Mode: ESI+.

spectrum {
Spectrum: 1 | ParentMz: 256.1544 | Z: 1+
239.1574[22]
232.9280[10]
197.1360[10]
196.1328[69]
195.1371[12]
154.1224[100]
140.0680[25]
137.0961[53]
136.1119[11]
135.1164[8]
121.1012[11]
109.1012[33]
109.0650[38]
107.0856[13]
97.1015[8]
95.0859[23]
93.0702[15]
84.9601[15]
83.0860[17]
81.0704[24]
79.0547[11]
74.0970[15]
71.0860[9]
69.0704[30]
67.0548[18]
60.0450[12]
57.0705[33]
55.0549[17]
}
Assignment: The ion is C13H22NO4+. (p = 0.99). Elutes at 2.5 min.
Peak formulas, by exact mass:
  55.0549: C4H7+
  57.0705: C4H9+ loss of C9H13NO4
  60.0450: C2H6NO+ loss of C11H16O3
  67.0548: C5H7+ loss of C8H15NO4
  69.0704: C5H9+ loss of C8H13NO4
  71.0860: C5H11+ loss of C8H11NO4
  74.0970: C4H12N+ loss of C9H10O4
  79.0547: C6H7+ loss of C7H15NO4
  81.0704: C6H9+ loss of C7H13NO4
  83.0860: C6H11+ loss of C7H11NO4
  93.0702: C7H9+ loss of C6H13NO4
  95.0859: C7H11+ loss of C6H11NO4
  97.1015: C7H13+ loss of C6H9NO4
  107.0856: C8H11+ loss of C5H11NO4
  109.0650: C7H9O+ loss of C6H13NO3
  109.1012: C8H13+ loss of C5H9NO4
  121.1012: C9H13+ loss of C4H9NO4
  135.1164: C10H15+ loss of C3H7NO4
  136.1119: C9H14N+ loss of C4H8O4
  137.0961: C9H13O+ loss of C4H9NO3
  154.1224: C9H16NO+ loss of C4H6O3
  195.1371: C12H19O2+ loss of CH3NO2
  196.1328: C11H18NO2+ loss of C2H4O2

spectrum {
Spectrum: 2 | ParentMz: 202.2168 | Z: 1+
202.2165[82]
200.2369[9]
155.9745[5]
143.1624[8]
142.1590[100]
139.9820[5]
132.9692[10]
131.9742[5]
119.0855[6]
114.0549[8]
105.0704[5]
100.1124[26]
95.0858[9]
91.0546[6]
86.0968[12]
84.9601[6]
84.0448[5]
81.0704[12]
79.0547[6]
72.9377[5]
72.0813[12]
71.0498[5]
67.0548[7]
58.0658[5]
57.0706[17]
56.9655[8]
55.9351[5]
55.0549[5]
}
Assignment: Ion C12H28NO+, likely [M+H]+ of C12H27NO; structure open. (p = 0.79). Elutes at 2.5 min.
Peak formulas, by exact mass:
  55.0549: C4H7+ loss of C8H21NO
  57.0706: C4H9+ loss of C8H19NO
  58.0658: C3H8N+ loss of C9H20O
  67.0548: C5H7+ loss of C7H21NO
  71.0498: C4H7O+ loss of C8H21N
  72.0813: C4H10N+ loss of C8H18O
  81.0704: C6H9+ loss of C6H19NO
  86.0968: C5H12N+ loss of C7H16O
  95.0858: C7H11+ loss of C5H17NO
  100.1124: C6H14N+ loss of C6H14O
  142.1590: C9H20N+ loss of C3H8O
  202.2165: C12H28NO+ (precursor)

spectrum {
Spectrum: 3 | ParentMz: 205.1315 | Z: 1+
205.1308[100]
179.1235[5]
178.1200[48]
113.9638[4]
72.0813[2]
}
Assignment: The ion is C10H18N2NaO+. (p = 0.94). Elutes at 2.5 min.
Peak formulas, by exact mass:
  72.0813: C4H10N+ loss of C6H8NNaO
  178.1200: C9H17NNaO+ loss of HCN
  205.1308: C10H18N2NaO+ (precursor)

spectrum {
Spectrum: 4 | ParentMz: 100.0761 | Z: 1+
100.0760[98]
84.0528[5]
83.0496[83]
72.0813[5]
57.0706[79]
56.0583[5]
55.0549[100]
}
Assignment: The ion is C5H10NO+. (p = 1.00). Elutes at 2.5 min.
Peak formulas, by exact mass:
  55.0549: C4H7+ loss of CH3NO
  57.0706: C4H9+ loss of HNCO
  72.0813: C4H10N+ loss of CO
  83.0496: C5H7O+ loss of NH3
  100.0760: C5H10NO+ (precursor)

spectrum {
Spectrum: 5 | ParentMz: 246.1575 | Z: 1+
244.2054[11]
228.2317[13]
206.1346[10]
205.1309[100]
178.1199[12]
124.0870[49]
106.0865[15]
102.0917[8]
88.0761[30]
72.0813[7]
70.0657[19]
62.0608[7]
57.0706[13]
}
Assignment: The ion is C12H21N3NaO+. Another ion of the same compound would help confirm this. (p = 0.92). Elutes at 2.6 min.
Peak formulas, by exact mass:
  57.0706: C4H9+ loss of C8H12N3NaO
  62.0608: C2H8NO+ loss of C10H13N2Na
  70.0657: C4H8N+ loss of C8H13N2NaO
  72.0813: C4H10N+ loss of C8H11N2NaO
  88.0761: C4H10NO+ loss of C8H11N2Na
  102.0917: C5H12NO+ loss of C7H9N2Na
  124.0870: C6H10N3+ loss of C6H11NaO
  178.1199: C9H17NNaO+ loss of C3H4N2
  205.1309: C10H18N2NaO+ loss of C2H3N

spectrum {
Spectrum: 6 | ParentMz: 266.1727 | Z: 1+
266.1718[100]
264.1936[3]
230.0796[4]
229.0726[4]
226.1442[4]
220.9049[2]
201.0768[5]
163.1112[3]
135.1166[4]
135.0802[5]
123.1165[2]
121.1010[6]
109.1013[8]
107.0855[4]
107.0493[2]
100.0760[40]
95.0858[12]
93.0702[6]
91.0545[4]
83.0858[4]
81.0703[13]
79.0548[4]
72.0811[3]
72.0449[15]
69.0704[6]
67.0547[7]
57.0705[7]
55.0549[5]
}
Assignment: The ion is C13H25NNaO3+. Another ion of the same compound would help confirm this. (p = 0.92). Elutes at 2.6 min.
Peak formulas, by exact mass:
  55.0549: C4H7+
  57.0705: C4H9+
  67.0547: C5H7+ loss of C8H18NNaO3
  69.0704: C5H9+ loss of C8H16NNaO3
  72.0449: C3H6NO+ loss of C10H19NaO2
  72.0811: C4H10N+ loss of C9H15NaO3
  79.0548: C6H7+ loss of C7H18NNaO3
  81.0703: C6H9+ loss of C7H16NNaO3
  83.0858: C6H11+ loss of C7H14NNaO3
  91.0545: C7H7+ loss of C6H18NNaO3
  93.0702: C7H9+ loss of C6H16NNaO3
  95.0858: C7H11+ loss of C6H14NNaO3
  100.0760: C5H10NO+ loss of C8H15NaO2
  107.0493: C7H7O+ loss of C6H18NNaO2
  107.0855: C8H11+ loss of C5H14NNaO3
  109.1013: C8H13+ loss of C5H12NNaO3
  121.1010: C9H13+ loss of C4H12NNaO3
  123.1165: C9H15+ loss of C4H10NNaO3
  135.0802: C9H11O+ loss of C4H14NNaO2
  135.1166: C10H15+ loss of C3H10NNaO3
  163.1112: C11H15O+ loss of C2H10NNaO2
  266.1718: C13H25NNaO3+ (precursor)

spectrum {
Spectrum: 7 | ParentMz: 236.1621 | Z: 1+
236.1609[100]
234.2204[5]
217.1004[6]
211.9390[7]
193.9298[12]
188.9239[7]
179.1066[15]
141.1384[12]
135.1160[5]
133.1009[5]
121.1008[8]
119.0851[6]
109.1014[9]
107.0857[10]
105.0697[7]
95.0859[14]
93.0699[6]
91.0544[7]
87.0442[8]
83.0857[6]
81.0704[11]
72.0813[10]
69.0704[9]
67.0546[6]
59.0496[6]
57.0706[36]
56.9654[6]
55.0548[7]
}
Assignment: The ion is C12H23NNaO2+. Another ion of the same compound would help confirm this. (p = 0.98). Elutes at 2.6 min.
Peak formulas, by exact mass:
  55.0548: C4H7+ loss of C8H16NNaO2
  57.0706: C4H9+ loss of C8H14NNaO2
  59.0496: C3H7O+ loss of C9H16NNaO
  67.0546: C5H7+ loss of C7H16NNaO2
  69.0704: C5H9+ loss of C7H14NNaO2
  72.0813: C4H10N+ loss of C8H13NaO2
  81.0704: C6H9+ loss of C6H14NNaO2
  83.0857: C6H11+ loss of C6H12NNaO2
  87.0442: C4H7O2+ loss of C8H16NNa
  91.0544: C7H7+ loss of C5H16NNaO2
  93.0699: C7H9+ loss of C5H14NNaO2
  95.0859: C7H11+ loss of C5H12NNaO2
  105.0697: C8H9+ loss of C4H14NNaO2
  107.0857: C8H11+ loss of C4H12NNaO2
  109.1014: C8H13+ loss of C4H10NNaO2
  119.0851: C9H11+ loss of C3H12NNaO2
  121.1008: C9H13+ loss of C3H10NNaO2
  133.1009: C10H13+ loss of C2H10NNaO2
  135.1160: C10H15+ loss of C2H8NNaO2
  236.1609: C12H23NNaO2+ (precursor)

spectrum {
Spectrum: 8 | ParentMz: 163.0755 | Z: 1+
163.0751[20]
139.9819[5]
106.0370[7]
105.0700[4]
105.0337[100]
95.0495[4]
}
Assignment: The ion is C10H11O2+. May be an in-source fragment. (p = 1.00). Elutes at 2.6 min.
Peak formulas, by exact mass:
  95.0495: C6H7O+ loss of C4H4O
  105.0337: C7H5O+ loss of C3H6O
  105.0700: C8H9+ loss of C2H2O2
  163.0751: C10H11O2+ (precursor)

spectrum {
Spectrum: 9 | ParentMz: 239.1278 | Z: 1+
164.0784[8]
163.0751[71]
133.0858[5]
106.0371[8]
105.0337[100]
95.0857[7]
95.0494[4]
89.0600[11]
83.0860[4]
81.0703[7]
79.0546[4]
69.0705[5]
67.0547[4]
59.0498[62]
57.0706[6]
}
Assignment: Ion C13H19O4+, likely [M+H]+ of C13H18O4; structure open. (p = 0.95). Elutes at 2.7 min.
Peak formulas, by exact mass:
  57.0706: C4H9+ loss of C9H10O4
  59.0498: C3H7O+ loss of C10H12O3
  67.0547: C5H7+ loss of C8H12O4
  69.0705: C5H9+ loss of C8H10O4
  79.0546: C6H7+ loss of C7H12O4
  81.0703: C6H9+ loss of C7H10O4
  83.0860: C6H11+ loss of C7H8O4
  89.0600: C4H9O2+ loss of C9H10O2
  95.0494: C6H7O+ loss of C7H12O3
  95.0857: C7H11+ loss of C6H8O4
  105.0337: C7H5O+ loss of C6H14O3
  133.0858: C6H13O3+ loss of C7H6O
  163.0751: C10H11O2+ loss of C3H8O2
Ranked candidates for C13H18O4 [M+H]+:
  2-[2-(2-methoxyethoxy)ethoxy]-1-phenylethanone, COCCOCCOCC(=O)c1ccccc1, p=14%
  1-(2-hydroxypropoxy)propan-2-yl benzoate, CC(O)COCC(C)OC(=O)c1ccccc1, p=9%
  something else, p=77%

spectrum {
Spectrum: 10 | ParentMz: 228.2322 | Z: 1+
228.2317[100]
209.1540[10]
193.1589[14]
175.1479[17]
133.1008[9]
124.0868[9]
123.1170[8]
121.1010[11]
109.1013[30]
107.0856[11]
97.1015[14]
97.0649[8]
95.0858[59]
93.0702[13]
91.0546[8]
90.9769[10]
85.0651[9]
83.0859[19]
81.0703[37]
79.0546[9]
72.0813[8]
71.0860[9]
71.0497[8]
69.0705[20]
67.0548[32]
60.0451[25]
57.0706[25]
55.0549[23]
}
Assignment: Ion C14H30NO+, likely [M+H]+ of C14H29NO; structure open. (p = 0.93). Elutes at 2.7 min.
Peak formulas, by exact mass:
  55.0549: C4H7+ loss of C10H23NO
  57.0706: C4H9+ loss of C10H21NO
  60.0451: C2H6NO+ loss of C12H24
  67.0548: C5H7+ loss of C9H23NO
  69.0705: C5H9+ loss of C9H21NO
  71.0497: C4H7O+ loss of C10H23N
  71.0860: C5H11+ loss of C9H19NO
  72.0813: C4H10N+ loss of C10H20O
  79.0546: C6H7+ loss of C8H23NO
  81.0703: C6H9+ loss of C8H21NO
  83.0859: C6H11+ loss of C8H19NO
  85.0651: C5H9O+ loss of C9H21N
  93.0702: C7H9+ loss of C7H21NO
  95.0858: C7H11+ loss of C7H19NO
  97.0649: C6H9O+ loss of C8H21N
  97.1015: C7H13+ loss of C7H17NO
  107.0856: C8H11+ loss of C6H19NO
  109.1013: C8H13+ loss of C6H17NO
  121.1010: C9H13+ loss of C5H17NO
  123.1170: C9H15+ loss of C5H15NO
  228.2317: C14H30NO+ (precursor)
Ranked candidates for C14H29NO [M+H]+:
  2-aminotetradec-3-en-1-ol, CCCCCCCCCCC=CC(N)CO, p=27%
  something else, p=73%

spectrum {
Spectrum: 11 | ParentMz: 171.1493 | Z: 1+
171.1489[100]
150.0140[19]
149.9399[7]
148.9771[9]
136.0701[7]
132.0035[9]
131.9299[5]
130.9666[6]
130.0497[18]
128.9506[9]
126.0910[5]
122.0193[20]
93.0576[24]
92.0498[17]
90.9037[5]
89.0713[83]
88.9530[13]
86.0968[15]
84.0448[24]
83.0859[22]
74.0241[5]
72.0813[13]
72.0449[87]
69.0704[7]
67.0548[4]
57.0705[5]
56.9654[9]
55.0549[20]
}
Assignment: Ion C9H19N2O+, likely [M+H]+ of C9H18N2O; structure open. (p = 0.95). Elutes at 2.7 min.
Peak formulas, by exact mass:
  55.0549: C4H7+ loss of C5H12N2O
  57.0705: C4H9+ loss of C5H10N2O
  67.0548: C5H7+ loss of C4H12N2O
  69.0704: C5H9+ loss of C4H10N2O
  72.0449: C3H6NO+ loss of C6H13N
  72.0813: C4H10N+ loss of C5H9NO
  83.0859: C6H11+ loss of C3H8N2O
  84.0448: C4H6NO+ loss of C5H13N
  86.0968: C5H12N+ loss of C4H7NO
  89.0713: C3H9N2O+ loss of C6H10
  92.0498: C6H6N+ loss of C3H13NO
  93.0576: C6H7N+•
  126.0910: C7H12NO+ loss of C2H7N
  171.1489: C9H19N2O+ (precursor)

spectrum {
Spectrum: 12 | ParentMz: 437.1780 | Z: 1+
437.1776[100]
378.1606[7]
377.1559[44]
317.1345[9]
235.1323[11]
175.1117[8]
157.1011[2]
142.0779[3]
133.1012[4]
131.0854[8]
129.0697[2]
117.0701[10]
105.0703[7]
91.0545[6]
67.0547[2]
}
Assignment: Ion C20H30NaO9+, likely [M+Na]+ of C20H30O9; structure open. (p = 0.97). Elutes at 2.7 min.
Peak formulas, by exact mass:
  67.0547: C5H7+
  91.0545: C7H7+
  105.0703: C8H9+
  117.0701: C9H9+
  129.0697: C10H9+
  131.0854: C10H11+
  133.1012: C10H13+
  157.1011: C12H13+
  175.1117: C12H15O+
  235.1323: C14H19O3+
  317.1345: C16H22NaO5+ loss of C4H8O4
  377.1559: C18H26NaO7+ loss of C2H4O2
  437.1776: C20H30NaO9+ (precursor)

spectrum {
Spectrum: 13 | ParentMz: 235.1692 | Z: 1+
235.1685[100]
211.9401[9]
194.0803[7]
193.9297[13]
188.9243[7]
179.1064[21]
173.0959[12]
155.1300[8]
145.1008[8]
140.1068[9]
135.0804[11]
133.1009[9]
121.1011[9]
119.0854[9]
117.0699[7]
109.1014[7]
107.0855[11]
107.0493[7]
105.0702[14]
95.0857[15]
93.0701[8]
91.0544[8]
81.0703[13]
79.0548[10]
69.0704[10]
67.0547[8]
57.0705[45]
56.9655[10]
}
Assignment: Ion C15H23O2+, likely [M+H]+ of C15H22O2; structure open. (p = 1.00). Elutes at 2.7 min.
Peak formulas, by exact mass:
  57.0705: C4H9+ loss of C11H14O2
  67.0547: C5H7+ loss of C10H16O2
  69.0704: C5H9+ loss of C10H14O2
  79.0548: C6H7+ loss of C9H16O2
  81.0703: C6H9+ loss of C9H14O2
  91.0544: C7H7+ loss of C8H16O2
  93.0701: C7H9+ loss of C8H14O2
  95.0857: C7H11+ loss of C8H12O2
  105.0702: C8H9+ loss of C7H14O2
  107.0493: C7H7O+ loss of C8H16O
  107.0855: C8H11+ loss of C7H12O2
  109.1014: C8H13+ loss of C7H10O2
  117.0699: C9H9+ loss of C6H14O2
  119.0854: C9H11+ loss of C6H12O2
  121.1011: C9H13+ loss of C6H10O2
  133.1009: C10H13+ loss of C5H10O2
  135.0804: C9H11O+ loss of C6H12O
  145.1008: C11H13+ loss of C4H10O2
  173.0959: C12H13O+ loss of C3H10O
  179.1064: C11H15O2+ loss of C4H8
  235.1685: C15H23O2+ (precursor)
Ranked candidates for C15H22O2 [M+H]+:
  3,5-Ditert-butyl-4-hydroxybenzaldehyde, CC(C)(C)c1cc(C=O)cc(C(C)(C)C)c1O, p=14%
  3,5-Di-tert-butylsalicylaldehyde, CC(C)(C)c1cc(C=O)c(O)c(C(C)(C)C)c1, p=4%
  something else, p=82%

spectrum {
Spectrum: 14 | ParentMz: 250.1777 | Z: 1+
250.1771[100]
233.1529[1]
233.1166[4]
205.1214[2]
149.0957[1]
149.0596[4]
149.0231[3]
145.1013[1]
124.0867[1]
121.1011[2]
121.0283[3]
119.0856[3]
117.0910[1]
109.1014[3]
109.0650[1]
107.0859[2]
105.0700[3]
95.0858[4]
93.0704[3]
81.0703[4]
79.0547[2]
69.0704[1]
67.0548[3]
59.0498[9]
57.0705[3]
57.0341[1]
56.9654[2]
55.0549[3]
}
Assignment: The ion is C13H25NNaO2+. Another ion of the same compound would help confirm this. (p = 0.97). Elutes at 2.7 min.
Peak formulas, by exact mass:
  55.0549: C4H7+ loss of C9H18NNaO2
  57.0341: C3H5O+ loss of C10H20NNaO
  57.0705: C4H9+ loss of C9H16NNaO2
  59.0498: C3H7O+ loss of C10H18NNaO
  67.0548: C5H7+ loss of C8H18NNaO2
  69.0704: C5H9+ loss of C8H16NNaO2
  79.0547: C6H7+ loss of C7H18NNaO2
  81.0703: C6H9+ loss of C7H16NNaO2
  93.0704: C7H9+ loss of C6H16NNaO2
  95.0858: C7H11+ loss of C6H14NNaO2
  105.0700: C8H9+ loss of C5H16NNaO2
  107.0859: C8H11+ loss of C5H14NNaO2
  109.0650: C7H9O+ loss of C6H16NNaO
  109.1014: C8H13+ loss of C5H12NNaO2
  117.0910: C6H13O2+ loss of C7H12NNa
  119.0856: C9H11+ loss of C4H14NNaO2
  121.1011: C9H13+ loss of C4H12NNaO2
  145.1013: C11H13+ loss of C2H12NNaO2
  149.0957: C10H13O+ loss of C3H12NNaO
  250.1771: C13H25NNaO2+ (precursor)

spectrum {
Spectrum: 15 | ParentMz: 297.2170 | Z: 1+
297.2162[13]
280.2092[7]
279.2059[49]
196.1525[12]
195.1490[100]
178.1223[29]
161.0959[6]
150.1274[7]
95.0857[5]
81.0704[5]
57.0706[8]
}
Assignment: The ion is C16H29N2O3+. (p = 0.97). Elutes at 2.7 min.
Peak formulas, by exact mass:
  57.0706: C4H9+
  81.0704: C6H9+
  95.0857: C7H11+
  150.1274: C10H16N+ loss of C6H13NO3
  161.0959: C11H13O+ loss of C5H16N2O2
  178.1223: C11H16NO+ loss of C5H13NO2
  195.1490: C11H19N2O+ loss of C5H10O2
  279.2059: C16H27N2O2+ loss of H2O
  297.2162: C16H29N2O3+ (precursor)

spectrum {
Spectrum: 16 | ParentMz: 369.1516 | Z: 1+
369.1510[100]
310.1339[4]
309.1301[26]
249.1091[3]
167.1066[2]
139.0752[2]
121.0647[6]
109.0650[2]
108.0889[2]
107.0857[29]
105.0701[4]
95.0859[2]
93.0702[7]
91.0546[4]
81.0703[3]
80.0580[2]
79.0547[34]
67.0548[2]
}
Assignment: Ion C16H26NaO8+, likely [M+Na]+ of C16H26O8; structure open. Class: Carboxylic acids and derivatives. (p = 0.93). Elutes at 2.7 min.
Peak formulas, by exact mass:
  67.0548: C5H7+
  79.0547: C6H7+
  81.0703: C6H9+
  91.0546: C7H7+
  93.0702: C7H9+
  95.0859: C7H11+
  105.0701: C8H9+
  107.0857: C8H11+
  109.0650: C7H9O+
  121.0647: C8H9O+
  139.0752: C8H11O2+
  167.1066: C10H15O2+
  249.1091: C12H18NaO4+ loss of C4H8O4
  309.1301: C14H22NaO6+ loss of C2H4O2
  369.1510: C16H26NaO8+ (precursor)
Ranked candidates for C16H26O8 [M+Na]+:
  3,6,8-triacetyloxyoctyl acetate, CC(=O)OCCC(CCC(CCOC(C)=O)OC(C)=O)OC(C)=O, p=36%
  [6-acetyloxy-2,5-bis(acetyloxymethyl)hexyl] acetate, CC(=O)OCC(CCC(COC(C)=O)COC(C)=O)COC(C)=O, p=7%
  (3,5,6-triacetyloxy-2-methylheptyl) acetate, CC(=O)OCC(C)C(CC(OC(C)=O)C(C)OC(C)=O)OC(C)=O, p=6%
  something else, p=51%

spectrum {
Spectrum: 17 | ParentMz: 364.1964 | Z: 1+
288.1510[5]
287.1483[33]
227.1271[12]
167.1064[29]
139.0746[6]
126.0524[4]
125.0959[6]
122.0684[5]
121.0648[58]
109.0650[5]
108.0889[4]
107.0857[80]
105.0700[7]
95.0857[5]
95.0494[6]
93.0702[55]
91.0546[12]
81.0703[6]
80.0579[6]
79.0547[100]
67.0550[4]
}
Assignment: Ion C16H30NO8+, likely [M+NH4]+ of C16H26O8; structure open. Class: Carboxylic acids and derivatives. (p = 0.96). Elutes at 2.7 min.
Peak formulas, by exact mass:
  67.0550: C5H7+
  79.0547: C6H7+
  81.0703: C6H9+
  91.0546: C7H7+
  93.0702: C7H9+
  95.0494: C6H7O+
  95.0857: C7H11+
  105.0700: C8H9+
  107.0857: C8H11+
  109.0650: C7H9O+
  121.0648: C8H9O+
  125.0959: C8H13O+
  139.0746: C8H11O2+
  167.1064: C10H15O2+ loss of C6H15NO6
  227.1271: C12H19O4+ loss of C4H11NO4
  287.1483: C14H23O6+ loss of C2H7NO2
Ranked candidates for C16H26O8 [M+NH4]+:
  3,6,8-triacetyloxyoctyl acetate, CC(=O)OCCC(CCC(CCOC(C)=O)OC(C)=O)OC(C)=O, p=17%
  [6-acetyloxy-2,5-bis(acetyloxymethyl)hexyl] acetate, CC(=O)OCC(CCC(COC(C)=O)COC(C)=O)COC(C)=O, p=9%
  2,7,8-triacetyloxyoctyl acetate, CC(=O)OCC(CCCCC(COC(C)=O)OC(C)=O)OC(C)=O, p=8%
  (3,5,6-triacetyloxy-2-methylheptyl) acetate, CC(=O)OCC(C)C(CC(OC(C)=O)C(C)OC(C)=O)OC(C)=O, p=8%
  something else, p=58%

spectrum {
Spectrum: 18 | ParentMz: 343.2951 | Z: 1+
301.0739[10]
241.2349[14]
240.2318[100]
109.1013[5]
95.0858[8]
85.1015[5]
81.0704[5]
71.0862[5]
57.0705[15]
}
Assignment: Level 3: C19H38N2O3 | [M+H]+ | Lauramidopropyl betaine or isomer | CCCCCCCCCCCC(=O)NCCC[N+](C)(C)CC(=O)[O-] Chain, branch and double-bond positions are not determined. Belongs to Organic acids and derivatives / Carboxylic acids and derivatives. Elutes at 2.7 min.
Peak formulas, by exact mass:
  57.0705: C4H9+
  71.0862: C5H11+
  81.0704: C6H9+
  85.1015: C6H13+
  95.0858: C7H11+
  109.1013: C8H13+
  240.2318: C15H30NO+ loss of C4H9NO2

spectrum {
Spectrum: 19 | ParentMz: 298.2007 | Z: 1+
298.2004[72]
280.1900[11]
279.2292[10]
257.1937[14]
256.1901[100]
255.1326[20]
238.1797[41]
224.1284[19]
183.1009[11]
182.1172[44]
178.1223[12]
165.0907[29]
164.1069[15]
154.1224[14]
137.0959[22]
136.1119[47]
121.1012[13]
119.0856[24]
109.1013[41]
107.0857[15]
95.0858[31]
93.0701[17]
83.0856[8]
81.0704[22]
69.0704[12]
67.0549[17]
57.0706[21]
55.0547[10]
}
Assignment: The ion is C16H28NO4+. (p = 0.99). Elutes at 2.8 min.
Peak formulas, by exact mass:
  55.0547: C4H7+
  57.0706: C4H9+
  67.0549: C5H7+
  69.0704: C5H9+
  81.0704: C6H9+
  83.0856: C6H11+
  93.0701: C7H9+
  95.0858: C7H11+
  107.0857: C8H11+ loss of C8H17NO4
  109.1013: C8H13+ loss of C8H15NO4
  119.0856: C9H11+ loss of C7H17NO4
  121.1012: C9H13+ loss of C7H15NO4
  136.1119: C9H14N+ loss of C7H14O4
  137.0959: C9H13O+ loss of C7H15NO3
  154.1224: C9H16NO+ loss of C7H12O3
  164.1069: C10H14NO+ loss of C6H14O3
  165.0907: C10H13O2+ loss of C6H15NO2
  178.1223: C11H16NO+ loss of C5H12O3
  182.1172: C10H16NO2+ loss of C6H12O2
  183.1009: C10H15O3+ loss of C6H13NO
  224.1284: C12H18NO3+ loss of C4H10O
  238.1797: C14H24NO2+ loss of C2H4O2
  256.1901: C14H26NO3+ loss of C2H2O
  280.1900: C16H26NO3+ loss of H2O
  298.2004: C16H28NO4+ (precursor)

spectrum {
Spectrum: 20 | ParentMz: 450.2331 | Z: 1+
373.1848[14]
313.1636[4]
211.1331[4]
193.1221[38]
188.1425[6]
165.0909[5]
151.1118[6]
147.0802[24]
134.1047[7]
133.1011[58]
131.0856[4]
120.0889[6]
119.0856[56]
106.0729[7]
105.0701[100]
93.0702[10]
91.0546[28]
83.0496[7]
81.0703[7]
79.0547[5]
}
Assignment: Ion C20H36NO10+, likely [M+NH4]+ of C20H32O10; structure open. Class: Carboxylic acids and derivatives. (p = 0.95). Elutes at 2.8 min.
Peak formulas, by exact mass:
  79.0547: C6H7+
  81.0703: C6H9+
  83.0496: C5H7O+
  91.0546: C7H7+
  93.0702: C7H9+
  105.0701: C8H9+
  119.0856: C9H11+
  131.0856: C10H11+
  133.1011: C10H13+
  147.0802: C10H11O+
  151.1118: C10H15O+
  165.0909: C10H13O2+
  188.1425: C13H18N+
  193.1221: C12H17O2+
  211.1331: C12H19O3+
  313.1636: C16H25O6+ loss of C4H11NO4
  373.1848: C18H29O8+ loss of C2H7NO2
Ranked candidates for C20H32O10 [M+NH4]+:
  5,6,7,8-tetraacetyloxydodecanoic acid, CCCCC(OC(C)=O)C(OC(C)=O)C(OC(C)=O)C(CCCC(=O)O)OC(C)=O, p=8%
  CC(=O)OCCC(CC(CC(CC(C)OC(C)=O)OC(C)=O)OC(C)=O)OC(C)=O (in silico), p=4%
  something else, p=88%

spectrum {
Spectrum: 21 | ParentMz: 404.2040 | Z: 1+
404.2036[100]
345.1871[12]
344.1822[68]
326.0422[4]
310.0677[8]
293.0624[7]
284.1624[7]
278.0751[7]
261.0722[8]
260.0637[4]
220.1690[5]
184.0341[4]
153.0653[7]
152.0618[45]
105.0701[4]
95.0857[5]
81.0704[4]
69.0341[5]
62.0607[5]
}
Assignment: Ion C20H31NNaO6+, likely [M+Na]+ of C20H31NO6; structure open. (p = 0.95). Elutes at 2.8 min.
Peak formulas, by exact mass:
  62.0607: C2H8NO+
  69.0341: C4H5O+
  81.0704: C6H9+
  95.0857: C7H11+
  105.0701: C8H9+
  152.0618: C12H8+•
  220.1690: C14H22NO+ loss of C6H9NaO5
  261.0722: C12H14NaO5+ loss of C8H17NO
  284.1624: C16H23NNaO2+ loss of C4H8O4
  344.1822: C18H27NNaO4+ loss of C2H4O2
  404.2036: C20H31NNaO6+ (precursor)

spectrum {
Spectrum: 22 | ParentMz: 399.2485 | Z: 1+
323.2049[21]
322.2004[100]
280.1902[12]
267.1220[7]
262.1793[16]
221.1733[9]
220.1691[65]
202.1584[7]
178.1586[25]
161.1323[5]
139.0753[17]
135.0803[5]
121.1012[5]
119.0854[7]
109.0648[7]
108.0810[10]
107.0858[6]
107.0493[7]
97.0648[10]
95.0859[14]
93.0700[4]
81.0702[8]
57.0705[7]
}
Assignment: Ion C20H35N2O6+, likely [M+NH4]+ of C20H31NO6; structure open. Another ion of the same compound would help confirm this. (p = 0.90). Elutes at 2.8 min.
Peak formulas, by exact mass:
  57.0705: C4H9+
  81.0702: C6H9+
  93.0700: C7H9+
  95.0859: C7H11+
  97.0648: C6H9O+
  107.0493: C7H7O+
  107.0858: C8H11+
  108.0810: C7H10N+
  109.0648: C7H9O+
  119.0854: C9H11+
  121.1012: C9H13+
  135.0803: C9H11O+
  139.0753: C8H11O2+
  161.1323: C12H17+
  178.1586: C12H20N+
  202.1584: C14H20N+ loss of C6H15NO6
  220.1691: C14H22NO+ loss of C6H13NO5
  262.1793: C16H24NO2+ loss of C4H11NO4
  267.1220: C14H19O5+ loss of C6H16N2O
  280.1902: C16H26NO3+ loss of C4H9NO3
  322.2004: C18H28NO4+ loss of C2H7NO2

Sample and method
MS platform: Q Exactive Plus
Run type: blank
Method: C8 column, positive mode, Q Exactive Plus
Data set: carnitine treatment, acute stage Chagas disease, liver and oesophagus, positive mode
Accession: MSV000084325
